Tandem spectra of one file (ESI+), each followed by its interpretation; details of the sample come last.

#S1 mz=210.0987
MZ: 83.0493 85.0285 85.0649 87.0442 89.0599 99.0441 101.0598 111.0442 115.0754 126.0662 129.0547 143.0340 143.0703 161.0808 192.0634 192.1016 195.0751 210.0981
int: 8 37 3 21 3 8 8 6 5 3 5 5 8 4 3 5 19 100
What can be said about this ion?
Likely formula C8H11N5O2 ([M+H]+, ion C8H12N5O2+). RT = 1.6 min.
Assigned peaks: 210.0981 = C8H12N5O2+ precursor; 195.0751 = C7H9N5O2+•; 126.0662 = C5H8N3O+; 101.0598 = C5H9O2+; 99.0441 = C5H7O2+; 87.0442 = C4H7O2+; 85.0649 = C5H9O+; 85.0285 = C4H5O2+; 83.0493 = C5H7O+

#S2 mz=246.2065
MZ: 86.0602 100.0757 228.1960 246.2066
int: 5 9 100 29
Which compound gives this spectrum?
Likely formula C13H27NO3 ([M+H]+, ion C13H28NO3+). RT = 3.5 min.
Assigned peaks: 246.2066 = C13H28NO3+ precursor; 228.1960 = C13H26NO2+; 100.0757 = C5H10NO+; 86.0602 = C4H8NO+

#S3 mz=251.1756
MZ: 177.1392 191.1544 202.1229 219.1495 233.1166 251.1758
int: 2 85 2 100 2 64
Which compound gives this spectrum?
Likely formula C14H22N2O2 ([M+H]+, ion C14H23N2O2+). RT = 5.1 min.
Assigned peaks: 251.1758 = C14H23N2O2+ precursor; 219.1495 = C13H19N2O+; 191.1544 = C12H19N2+

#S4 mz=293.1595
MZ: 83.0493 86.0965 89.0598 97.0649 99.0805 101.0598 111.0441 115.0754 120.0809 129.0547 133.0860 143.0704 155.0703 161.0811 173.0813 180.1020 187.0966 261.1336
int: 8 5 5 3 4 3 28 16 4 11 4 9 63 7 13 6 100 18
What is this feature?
Likely formula C13H24O7 ([M+H]+, ion C13H25O7+). RT = 5.2 min.
Assigned peaks: 261.1336 = C12H21O6+; 187.0966 = C9H15O4+; 173.0813 = C8H13O4+; 161.0811 = C7H13O4+; 155.0703 = C8H11O3+; 143.0704 = C7H11O3+; 129.0547 = C6H9O3+; 115.0754 = C6H11O2+; 111.0441 = C6H7O2+; 89.0598 = C4H9O2+; 83.0493 = C5H7O+

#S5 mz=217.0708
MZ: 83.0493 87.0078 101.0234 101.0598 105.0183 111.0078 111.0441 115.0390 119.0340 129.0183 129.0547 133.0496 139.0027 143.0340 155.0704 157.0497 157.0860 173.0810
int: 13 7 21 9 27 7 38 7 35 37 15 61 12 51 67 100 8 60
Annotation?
Composition C9H13O6+; not identified further. RT = 5.9 min.
Candidates for C9H14O7 [M+H-H2O]+, with the chance of each: 3-ethoxycarbonyl-3-hydroxy-5-methoxy-5-oxopentanoic acid, CCOC(=O)C(O)(CC(=O)O)CC(=O)OC (0.26); not listed (0.74)
Assigned peaks: 173.0810 = C8H13O4+; 157.0497 = C7H9O4+; 155.0704 = C8H11O3+; 143.0340 = C6H7O4+; 133.0496 = C5H9O4+; 129.0547 = C6H9O3+; 129.0183 = C5H5O4+; 119.0340 = C4H7O4+; 115.0390 = C5H7O3+; 111.0441 = C6H7O2+; 111.0078 = C5H3O3+; 105.0183 = C3H5O4+; 101.0598 = C5H9O2+; 101.0234 = C4H5O3+; 87.0078 = C3H3O3+; 83.0493 = C5H7O+

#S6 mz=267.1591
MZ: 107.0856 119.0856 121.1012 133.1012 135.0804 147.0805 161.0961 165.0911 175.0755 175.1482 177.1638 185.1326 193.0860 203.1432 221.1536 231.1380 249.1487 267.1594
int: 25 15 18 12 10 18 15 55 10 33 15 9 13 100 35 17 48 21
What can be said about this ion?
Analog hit: Terrecyclic Acid | C=C1C(=O)CC2C3CCC(C(=O)O)C12CC3(C)C | [M+H]+ | delta +18.0106 | +H2O. That gives C15H23O4+. Treat the relationship as a lead only. RT = 6.1 min.
Assigned peaks: 267.1594 = C15H23O4+ precursor; 249.1487 = C15H21O3+; 231.1380 = C15H19O2+; 221.1536 = C14H21O2+; 203.1432 = C14H19O+; 193.0860 = C11H13O3+; 185.1326 = C14H17+; 175.1482 = C13H19+; 165.0911 = C10H13O2+; 161.0961 = C11H13O+; 147.0805 = C10H11O+; 133.1012 = C10H13+; 121.1012 = C9H13+; 119.0856 = C9H11+; 107.0856 = C8H11+

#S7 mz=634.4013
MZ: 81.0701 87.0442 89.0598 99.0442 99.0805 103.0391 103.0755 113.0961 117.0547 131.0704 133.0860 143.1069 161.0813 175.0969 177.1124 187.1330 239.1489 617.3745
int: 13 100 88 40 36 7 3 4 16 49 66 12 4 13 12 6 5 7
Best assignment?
Likely formula C28H56O14 ([M+NH4]+, ion C28H60NO14+). RT = 6.5 min.
Assigned peaks: 617.3745 = C28H57O14+; 239.1489 = C10H23O6+; 187.1330 = C10H19O3+; 177.1124 = C8H17O4+; 175.0969 = C8H15O4+; 161.0813 = C7H13O4+; 143.1069 = C8H15O2+; 133.0860 = C6H13O3+; 131.0704 = C6H11O3+; 117.0547 = C5H9O3+; 103.0391 = C4H7O3+; 99.0805 = C6H11O+; 99.0442 = C5H7O2+; 89.0598 = C4H9O2+; 87.0442 = C4H7O2+; 81.0701 = C6H9+

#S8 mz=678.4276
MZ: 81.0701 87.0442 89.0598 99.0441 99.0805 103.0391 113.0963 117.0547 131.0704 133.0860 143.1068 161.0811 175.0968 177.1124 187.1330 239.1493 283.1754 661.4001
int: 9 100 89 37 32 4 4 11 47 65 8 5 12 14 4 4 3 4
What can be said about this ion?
Likely formula C30H60O15 ([M+NH4]+, ion C30H64NO15+). RT = 6.6 min.
Assigned peaks: 239.1493 = C10H23O6+; 187.1330 = C10H19O3+; 177.1124 = C8H17O4+; 175.0968 = C8H15O4+; 161.0811 = C7H13O4+; 143.1068 = C8H15O2+; 133.0860 = C6H13O3+; 131.0704 = C6H11O3+; 117.0547 = C5H9O3+; 99.0805 = C6H11O+; 99.0441 = C5H7O2+; 89.0598 = C4H9O2+; 87.0442 = C4H7O2+; 81.0701 = C6H9+

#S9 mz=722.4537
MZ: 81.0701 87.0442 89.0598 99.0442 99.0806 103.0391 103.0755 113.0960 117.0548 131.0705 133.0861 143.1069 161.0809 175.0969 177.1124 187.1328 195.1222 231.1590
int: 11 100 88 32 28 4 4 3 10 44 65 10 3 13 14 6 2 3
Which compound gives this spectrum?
Likely formula C32H64O16 ([M+NH4]+, ion C32H68NO16+). RT = 6.7 min.
Assigned peaks: 187.1328 = C10H19O3+; 177.1124 = C8H17O4+; 175.0969 = C8H15O4+; 143.1069 = C8H15O2+; 133.0861 = C6H13O3+; 131.0705 = C6H11O3+; 117.0548 = C5H9O3+; 99.0806 = C6H11O+; 99.0442 = C5H7O2+; 89.0598 = C4H9O2+; 87.0442 = C4H7O2+; 81.0701 = C6H9+

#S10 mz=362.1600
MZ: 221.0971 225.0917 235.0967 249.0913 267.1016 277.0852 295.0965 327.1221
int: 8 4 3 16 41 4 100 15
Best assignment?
Likely formula C19H20O6 ([M+NH4]+, ion C19H24NO6+). RT = 6.8 min.
Assigned peaks: 327.1221 = C19H19O5+; 295.0965 = C18H15O4+; 277.0852 = C18H13O3+; 267.1016 = C17H15O3+; 249.0913 = C17H13O2+; 221.0971 = C16H13O+

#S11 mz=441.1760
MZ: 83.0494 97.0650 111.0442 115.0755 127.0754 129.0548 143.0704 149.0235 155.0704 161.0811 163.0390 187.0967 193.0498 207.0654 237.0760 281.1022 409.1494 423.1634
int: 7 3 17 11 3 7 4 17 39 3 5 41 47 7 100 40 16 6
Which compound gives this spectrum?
Likely formula C21H28O10 ([M+H]+, ion C21H29O10+). RT = 8.0 min.
Assigned peaks: 409.1494 = C20H25O9+; 281.1022 = C14H17O6+; 237.0760 = C12H13O5+; 207.0654 = C11H11O4+; 193.0498 = C10H9O4+; 187.0967 = C9H15O4+; 163.0390 = C9H7O3+; 155.0704 = C8H11O3+; 149.0235 = C8H5O3+; 143.0704 = C7H11O3+; 129.0548 = C6H9O3+; 115.0755 = C6H11O2+; 111.0442 = C6H7O2+; 83.0494 = C5H7O+

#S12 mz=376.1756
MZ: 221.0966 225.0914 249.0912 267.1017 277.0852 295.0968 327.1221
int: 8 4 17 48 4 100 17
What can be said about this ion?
Composition C20H26NO6+; not identified further. RT = 8.0 min.
Assigned peaks: 327.1221 = C19H19O5+; 295.0968 = C18H15O4+; 277.0852 = C18H13O3+; 267.1017 = C17H15O3+; 249.0912 = C17H13O2+; 225.0914 = C15H13O2+

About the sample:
Source given for the study: environmental samples
MS platform: Q Exactive
Study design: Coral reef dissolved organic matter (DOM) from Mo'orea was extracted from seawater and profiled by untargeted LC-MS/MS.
Material: seawater DOM (PPL extract)
Method: Q Exactive LC-MS/MS, PPL extract
Setting: coral reef, Mo'orea
Data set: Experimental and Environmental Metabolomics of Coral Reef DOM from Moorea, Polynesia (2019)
